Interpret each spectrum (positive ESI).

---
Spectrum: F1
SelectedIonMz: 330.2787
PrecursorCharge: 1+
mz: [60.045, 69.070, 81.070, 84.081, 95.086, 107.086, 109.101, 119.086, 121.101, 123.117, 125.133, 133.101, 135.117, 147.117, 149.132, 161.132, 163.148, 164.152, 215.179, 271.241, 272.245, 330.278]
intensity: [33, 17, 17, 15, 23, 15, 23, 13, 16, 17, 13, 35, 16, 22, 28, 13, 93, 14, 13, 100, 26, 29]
label: ["C2H6NO+", "C5H9+", "C6H9+", "C5H10N+", "C7H11+", "C8H11+", "C8H13+", "C9H11+", null, null, "C9H17+", null, null, null, "C11H17+", "C12H17+", "C12H19+", null, "C16H23+", "C20H31+ (C2H5NO lost)", null, "C22H36NO+ precursor"]
Call: Ion formula C22H36NO+; adduct and structure open. Class: Prenol lipids. Estimated probability 0.97. Elutes at 512 s.

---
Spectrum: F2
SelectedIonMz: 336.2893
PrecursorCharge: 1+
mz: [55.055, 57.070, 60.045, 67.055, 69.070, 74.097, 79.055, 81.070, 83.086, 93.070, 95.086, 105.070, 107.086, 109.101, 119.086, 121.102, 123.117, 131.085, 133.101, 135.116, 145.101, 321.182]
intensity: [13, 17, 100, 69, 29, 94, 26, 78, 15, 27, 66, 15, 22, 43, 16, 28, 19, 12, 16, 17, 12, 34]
label: ["C4H7+", "C4H9+", null, "C5H7+", "C5H9+", null, "C6H7+", "C6H9+", "C6H11+", "C7H9+", "C7H11+", "C8H9+", "C8H11+", "C8H13+", "C9H11+", null, null, null, null, null, null, null]
Call: Ion formula C21H38NO2+; adduct and structure open. Estimated probability 1.00. Elutes at 512 s.

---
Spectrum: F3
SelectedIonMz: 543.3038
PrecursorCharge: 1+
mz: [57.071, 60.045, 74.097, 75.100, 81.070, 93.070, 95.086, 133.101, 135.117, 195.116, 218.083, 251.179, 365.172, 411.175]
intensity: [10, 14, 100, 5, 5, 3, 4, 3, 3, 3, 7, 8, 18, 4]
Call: No annotation. Elutes at 514 s.

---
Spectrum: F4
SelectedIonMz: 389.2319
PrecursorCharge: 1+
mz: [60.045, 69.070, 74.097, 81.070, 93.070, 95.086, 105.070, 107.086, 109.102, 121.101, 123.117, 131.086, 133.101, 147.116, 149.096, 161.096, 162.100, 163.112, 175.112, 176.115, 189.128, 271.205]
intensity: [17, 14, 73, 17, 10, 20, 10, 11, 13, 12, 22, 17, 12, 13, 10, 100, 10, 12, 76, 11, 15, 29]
label: [null, "C5H9+", null, "C6H9+", "C7H9+", "C7H11+", "C8H9+", "C8H11+", "C8H13+", null, null, null, null, null, "C10H13O+", "C11H13O+", null, "C11H15O+", "C12H15O+", null, "C13H17O+", "C19H27O+"]
Call: Ion C23H33O5+, likely [M+H]+ of C23H32O5; structure open. Estimated probability 0.95. Elutes at 514 s.

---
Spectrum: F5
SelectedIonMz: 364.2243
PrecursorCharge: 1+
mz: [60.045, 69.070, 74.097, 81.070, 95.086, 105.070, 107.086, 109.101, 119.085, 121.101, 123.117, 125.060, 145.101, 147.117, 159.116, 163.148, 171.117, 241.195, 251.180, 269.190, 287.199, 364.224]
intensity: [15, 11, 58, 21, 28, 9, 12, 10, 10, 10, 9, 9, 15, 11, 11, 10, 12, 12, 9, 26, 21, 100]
label: ["C2H6NO+", "C5H9+", "C4H12N+", "C6H9+", "C7H11+", "C8H9+", "C8H11+", "C8H13+", "C9H11+", null, null, "C7H9O2+", null, null, null, "C12H19+", "C13H15+", "C18H25+", "C19H23+", "C19H25O+ (C3H6NNaO lost)", "C17H28NaO2+ (C5H3N lost)", "C22H31NNaO2+ precursor"]
Call: Ion formula C22H31NNaO2+; adduct and structure open. Another ion of the same compound would help confirm this. Estimated probability 0.92. Elutes at 517 s.

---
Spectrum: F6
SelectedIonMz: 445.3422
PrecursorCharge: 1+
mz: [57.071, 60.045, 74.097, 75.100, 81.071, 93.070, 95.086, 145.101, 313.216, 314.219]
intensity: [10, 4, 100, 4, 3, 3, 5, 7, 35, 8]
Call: No confident match or formula. Elutes at 517 s.

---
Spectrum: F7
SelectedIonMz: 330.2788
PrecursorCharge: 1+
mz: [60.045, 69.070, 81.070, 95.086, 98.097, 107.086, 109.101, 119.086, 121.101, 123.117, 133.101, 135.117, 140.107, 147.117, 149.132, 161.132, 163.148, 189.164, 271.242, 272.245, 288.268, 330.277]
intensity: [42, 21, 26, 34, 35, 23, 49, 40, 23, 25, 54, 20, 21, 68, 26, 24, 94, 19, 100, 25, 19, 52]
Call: Unassigned. Elutes at 518 s.

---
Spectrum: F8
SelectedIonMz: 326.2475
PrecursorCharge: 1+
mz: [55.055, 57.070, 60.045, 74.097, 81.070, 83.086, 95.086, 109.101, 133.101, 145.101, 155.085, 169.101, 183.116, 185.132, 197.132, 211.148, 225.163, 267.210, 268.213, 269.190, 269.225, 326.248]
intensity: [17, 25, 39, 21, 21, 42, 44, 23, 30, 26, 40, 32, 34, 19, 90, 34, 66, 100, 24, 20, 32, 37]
label: ["C4H7+", "C4H9+", "C2H6NO+", "C4H12N+", "C6H9+", "C6H11+", "C7H11+", "C8H13+", null, null, "C12H11+", "C13H13+", "C14H15+", "C14H17+", "C15H17+", "C16H19+", "C17H21+", "C20H27+ (C2H5NO lost)", null, "C19H25O+ (C3H7N lost)", null, "C22H32NO+ precursor"]
Call: Ion formula C22H32NO+; adduct and structure open. Estimated probability 0.99. Elutes at 518 s.

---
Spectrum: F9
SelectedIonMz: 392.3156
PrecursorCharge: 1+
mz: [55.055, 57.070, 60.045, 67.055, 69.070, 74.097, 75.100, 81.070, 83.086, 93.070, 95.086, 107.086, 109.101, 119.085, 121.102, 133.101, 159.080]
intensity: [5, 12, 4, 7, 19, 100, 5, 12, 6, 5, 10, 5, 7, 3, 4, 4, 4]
label: ["C4H7+", "C4H9+", null, "C5H7+", "C5H9+", null, null, "C6H9+", "C6H11+", "C7H9+", "C7H11+", "C8H11+", "C8H13+", null, null, null, null]
Call: Ion formula C24H42NO3+; adduct and structure open. Estimated probability 0.98. Elutes at 521 s.

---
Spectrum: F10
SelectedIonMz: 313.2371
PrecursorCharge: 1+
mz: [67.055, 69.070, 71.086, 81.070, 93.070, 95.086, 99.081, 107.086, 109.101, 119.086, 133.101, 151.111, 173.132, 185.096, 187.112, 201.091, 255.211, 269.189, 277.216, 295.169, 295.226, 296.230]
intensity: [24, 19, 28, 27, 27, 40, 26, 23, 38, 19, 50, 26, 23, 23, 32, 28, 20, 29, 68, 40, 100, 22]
label: ["C5H7+", "C5H9+", "C5H11+", "C6H9+", "C7H9+", "C7H11+", "C6H11O+", "C8H11+", "C8H13+", "C9H11+", null, "C10H15O+", null, null, null, null, null, null, "C18H29O2+ (2 H2O lost)", null, "C18H31O3+ (H2O lost)", null]
Call: Ion formula C18H33O4+; adduct and structure open. Estimated probability 0.99. Elutes at 522 s.

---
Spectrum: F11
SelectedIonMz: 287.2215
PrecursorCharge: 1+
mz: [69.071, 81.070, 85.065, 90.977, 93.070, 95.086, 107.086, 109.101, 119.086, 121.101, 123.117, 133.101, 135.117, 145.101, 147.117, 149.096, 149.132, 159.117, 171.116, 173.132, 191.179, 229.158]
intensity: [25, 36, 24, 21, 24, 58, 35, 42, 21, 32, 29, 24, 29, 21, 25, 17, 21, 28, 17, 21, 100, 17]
label: ["C5H9+", "C6H9+", "C5H9O+", null, "C7H9+", "C7H11+", "C8H11+", "C8H13+", "C9H11+", null, null, null, null, null, null, "C10H13O+", "C11H17+", null, "C13H15+", null, "C14H23+ (C2H8O4 lost)", null]
Call: Ion C16H31O4+, likely [M+H]+ of C16H30O4; structure open. Estimated probability 0.93. Elutes at 523 s.

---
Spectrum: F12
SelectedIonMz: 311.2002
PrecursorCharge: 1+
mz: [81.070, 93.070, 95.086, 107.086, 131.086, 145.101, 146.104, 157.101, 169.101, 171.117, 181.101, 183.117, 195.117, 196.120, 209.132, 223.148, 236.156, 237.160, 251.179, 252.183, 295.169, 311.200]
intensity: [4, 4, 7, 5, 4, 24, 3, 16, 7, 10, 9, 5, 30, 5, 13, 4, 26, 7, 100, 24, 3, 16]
label: ["C6H9+", null, "C7H11+", "C8H11+", null, null, null, "C12H13+", "C13H13+", "C13H15+", "C14H13+", "C14H15+", "C15H15+", null, "C16H17+", "C17H19+ (C4H8O2 lost)", "C18H20+•", null, "C19H23+ (C2H4O2 lost)", null, null, "C21H27O2+ precursor"]
Call: Ion formula C21H27O2+; adduct and structure open. Estimated probability 1.00. Elutes at 524 s.
Structure candidates, most likely first: Methyl 7,15-dihydroxydehydroabietate, COC(=O)C1(C)CCCC2(C)c3ccc(C(C)(C)O)cc3C(O)CC12 as [M+H-2H2O]+: 10%; COC(=O)C1(C)CCCC2(C)C1=CC(O)c1cc(C(C)C)ccc12 as [M+H-H2O]+: 10%; not listed: 80%

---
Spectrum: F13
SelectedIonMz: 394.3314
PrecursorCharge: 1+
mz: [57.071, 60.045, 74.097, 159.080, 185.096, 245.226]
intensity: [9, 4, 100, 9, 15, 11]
label: ["C4H9+", null, "C4H12N+", "C11H11O+", "C13H13O+", "C18H29+"]
Call: Ion formula C24H44NO3+; adduct and structure open. Estimated probability 0.97. Elutes at 526 s.

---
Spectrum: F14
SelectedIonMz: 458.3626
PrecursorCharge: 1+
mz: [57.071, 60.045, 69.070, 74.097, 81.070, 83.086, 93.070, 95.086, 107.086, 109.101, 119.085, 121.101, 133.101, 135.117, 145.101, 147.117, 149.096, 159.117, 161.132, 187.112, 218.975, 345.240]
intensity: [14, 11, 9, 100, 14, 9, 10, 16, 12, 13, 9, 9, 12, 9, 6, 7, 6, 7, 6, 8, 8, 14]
label: ["C4H9+", null, "C5H9+", null, "C6H9+", "C6H11+", "C7H9+", "C7H11+", "C8H11+", "C8H13+", "C9H11+", null, null, null, null, null, "C10H13O+", null, "C12H17+", "C13H15O+", null, null]
Call: Ion formula C29H48NO3+; adduct and structure open. Estimated probability 1.00. Elutes at 527 s.

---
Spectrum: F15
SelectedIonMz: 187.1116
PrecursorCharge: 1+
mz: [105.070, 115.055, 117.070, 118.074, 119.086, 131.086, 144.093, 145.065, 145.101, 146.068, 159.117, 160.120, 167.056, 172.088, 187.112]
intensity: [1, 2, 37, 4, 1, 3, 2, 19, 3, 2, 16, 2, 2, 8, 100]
label: [null, "C9H7+ (C4H8O lost)", "C9H9+ (C4H6O lost)", null, null, null, null, "C10H9O+ (C3H6 lost)", null, null, null, null, null, "C12H12O+•", "C13H15O+ precursor"]
Call: Ion formula C13H15O+; adduct and structure open. Estimated probability 1.00. Elutes at 528 s.

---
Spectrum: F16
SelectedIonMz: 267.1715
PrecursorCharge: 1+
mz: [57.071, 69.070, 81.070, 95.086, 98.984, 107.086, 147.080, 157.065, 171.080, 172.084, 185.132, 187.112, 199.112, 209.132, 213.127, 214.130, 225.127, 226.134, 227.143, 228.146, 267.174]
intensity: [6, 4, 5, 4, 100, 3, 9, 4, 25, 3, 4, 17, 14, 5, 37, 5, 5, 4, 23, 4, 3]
label: ["C4H9+", null, "C6H9+", "C7H11+", null, null, "C10H11O+", null, null, null, null, "C13H15O+ (C4H9Na lost)", null, null, null, null, null, null, null, null, "C17H24NaO+ precursor"]
Call: Ion formula C17H24NaO+; adduct and structure open. Another ion of the same compound would help confirm this. Estimated probability 0.97. Elutes at 528 s.

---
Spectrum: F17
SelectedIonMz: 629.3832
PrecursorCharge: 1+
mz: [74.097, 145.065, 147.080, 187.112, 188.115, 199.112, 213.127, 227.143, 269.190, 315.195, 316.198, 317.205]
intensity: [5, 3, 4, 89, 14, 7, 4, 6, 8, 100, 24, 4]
label: [null, null, null, "C13H15O+", null, "C14H15O+", null, "C16H19O+", "C19H25O+", "C20H27O3+", null, null]
Call: Ion formula C40H53O6+; adduct and structure open. Estimated probability 0.96. Elutes at 529 s.

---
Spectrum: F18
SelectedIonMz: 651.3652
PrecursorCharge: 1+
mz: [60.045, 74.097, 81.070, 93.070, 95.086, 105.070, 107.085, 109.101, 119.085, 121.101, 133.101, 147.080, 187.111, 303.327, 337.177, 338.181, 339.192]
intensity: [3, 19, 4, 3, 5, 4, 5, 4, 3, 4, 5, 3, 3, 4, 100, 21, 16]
label: [null, null, "C6H9+", null, "C7H11+", null, "C8H11+", "C8H13+", null, null, null, null, null, null, "C20H26NaO3+", null, null]
Call: Ion formula C40H52NaO6+; adduct and structure open. Estimated probability 0.98. Elutes at 530 s.

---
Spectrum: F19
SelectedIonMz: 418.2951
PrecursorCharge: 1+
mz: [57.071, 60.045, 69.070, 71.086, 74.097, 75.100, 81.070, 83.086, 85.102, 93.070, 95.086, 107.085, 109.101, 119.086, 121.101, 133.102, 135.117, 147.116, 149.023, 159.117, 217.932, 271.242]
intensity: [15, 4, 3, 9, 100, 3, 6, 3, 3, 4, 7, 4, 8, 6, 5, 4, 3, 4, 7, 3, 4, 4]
label: ["C4H9+", null, null, "C5H11+", null, null, "C6H9+", null, null, null, "C7H11+", "C8H11+", "C8H13+", "C9H11+", null, null, null, null, "C8H5O3+", null, null, null]
Call: Ion formula C25H40NO4+; adduct and structure open. Estimated probability 0.99. Elutes at 533 s.

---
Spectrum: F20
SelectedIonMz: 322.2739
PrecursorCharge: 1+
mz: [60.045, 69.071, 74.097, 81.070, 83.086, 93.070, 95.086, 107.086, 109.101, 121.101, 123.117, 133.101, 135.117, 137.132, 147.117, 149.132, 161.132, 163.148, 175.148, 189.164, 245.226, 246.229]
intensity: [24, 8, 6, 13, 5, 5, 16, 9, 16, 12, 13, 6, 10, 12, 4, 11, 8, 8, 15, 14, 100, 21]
label: ["C2H6NO+", "C5H9+", "C4H12N+", "C6H9+", "C6H11+", "C7H9+", "C7H11+", "C8H11+", "C8H13+", null, null, null, null, "C10H17+", null, "C11H17+", "C12H17+", "C12H19+", "C13H19+", "C14H21+", "C18H29+ (C2H7NO2 lost)", null]
Call: Ion formula C20H36NO2+; adduct and structure open. Estimated probability 1.00. Elutes at 534 s.

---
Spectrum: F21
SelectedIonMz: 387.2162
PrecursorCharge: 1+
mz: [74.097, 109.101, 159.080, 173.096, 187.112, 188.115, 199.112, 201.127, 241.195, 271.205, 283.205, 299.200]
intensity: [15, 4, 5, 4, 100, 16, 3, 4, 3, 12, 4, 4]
label: [null, "C8H13+", "C11H11O+", "C12H13O+", "C13H15O+", null, null, null, null, "C19H27O+", null, "C20H27O2+ (C3H4O3 lost)"]
Call: Ion C23H31O5+, likely [M+H]+ of C23H30O5; structure open. Estimated probability 0.95. Elutes at 535 s.

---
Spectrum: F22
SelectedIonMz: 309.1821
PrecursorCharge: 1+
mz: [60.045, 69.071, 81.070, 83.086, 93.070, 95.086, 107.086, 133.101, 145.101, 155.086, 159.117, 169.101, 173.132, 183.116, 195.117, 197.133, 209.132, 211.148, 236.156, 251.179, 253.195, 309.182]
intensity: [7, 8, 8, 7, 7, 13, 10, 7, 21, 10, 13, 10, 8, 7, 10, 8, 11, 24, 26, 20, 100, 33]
label: [null, "C5H9+", "C6H9+", "C6H11+", "C7H9+", "C7H11+", "C8H11+", null, null, "C12H11+", null, "C13H13+", null, "C14H15+", "C15H15+", "C15H17+", "C16H17+", "C16H19+ (C3H7NaO2 lost)", "C18H20+•", "C19H23+ (H3NaO2 lost)", null, "C19H26NaO2+ precursor"]
Call: Ion formula C19H26NaO2+; adduct and structure open. Another ion of the same compound would help confirm this. Estimated probability 0.97. Elutes at 536 s.

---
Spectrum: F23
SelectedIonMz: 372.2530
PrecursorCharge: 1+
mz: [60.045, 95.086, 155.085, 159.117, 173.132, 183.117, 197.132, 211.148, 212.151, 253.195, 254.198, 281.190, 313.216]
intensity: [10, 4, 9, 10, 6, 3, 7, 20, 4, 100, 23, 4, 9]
label: ["C2H6NO+", "C7H11+", "C12H11+", null, null, null, "C15H17+", "C16H19+", null, "C19H25+", null, "C20H25O+ (C3H9NO2 lost)", "C21H29O2+ (C2H5NO lost)"]
Call: Ion C23H34NO3+, likely [M+H]+ of C23H33NO3; structure open. Class: Prenol lipids. Estimated probability 0.93. Elutes at 537 s.
Structure candidates for C23H33NO3 [M+H]+, most likely first: COC(=O)C1(C)CCCC2(C)c3ccc(C(C)C)cc3C(NC(C)=O)CC12 (in silico): 12%; not listed: 88%

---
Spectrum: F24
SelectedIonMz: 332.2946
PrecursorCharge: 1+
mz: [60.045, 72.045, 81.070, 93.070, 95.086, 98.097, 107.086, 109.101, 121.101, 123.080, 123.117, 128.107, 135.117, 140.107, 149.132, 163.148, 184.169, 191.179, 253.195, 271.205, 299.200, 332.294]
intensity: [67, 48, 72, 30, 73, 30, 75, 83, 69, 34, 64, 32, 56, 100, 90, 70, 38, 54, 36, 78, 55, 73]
label: ["C2H6NO+", "C3H6NO+", "C6H9+", "C7H9+", "C7H11+", "C6H12N+", "C8H11+", "C8H13+", null, "C8H11O+", null, "C7H14NO+", null, "C8H14NO+", "C11H17+", "C12H19+", "C11H22NO+", "C14H23+", null, null, null, "C22H38NO+ precursor"]
Call: Ion formula C22H38NO+; adduct and structure open. Estimated probability 1.00. Elutes at 540 s.

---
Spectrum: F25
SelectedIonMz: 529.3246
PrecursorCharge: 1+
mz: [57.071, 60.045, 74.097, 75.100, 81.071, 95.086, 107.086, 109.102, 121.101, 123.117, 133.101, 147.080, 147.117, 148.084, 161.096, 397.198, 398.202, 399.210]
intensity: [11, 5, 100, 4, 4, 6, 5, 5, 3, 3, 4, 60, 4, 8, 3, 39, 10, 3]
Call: No annotation. Elutes at 541 s.

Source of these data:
Source given for the study: environmental samples
Mass spectrometer: Q Exactive HF
Preparation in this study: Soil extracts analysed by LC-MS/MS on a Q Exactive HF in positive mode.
This injection: setting: forest; method: positive mode LC-MS/MS, Q Exactive HF; material: forest soil
Study: Tuebingen Forest Soil Meta-Metabolome
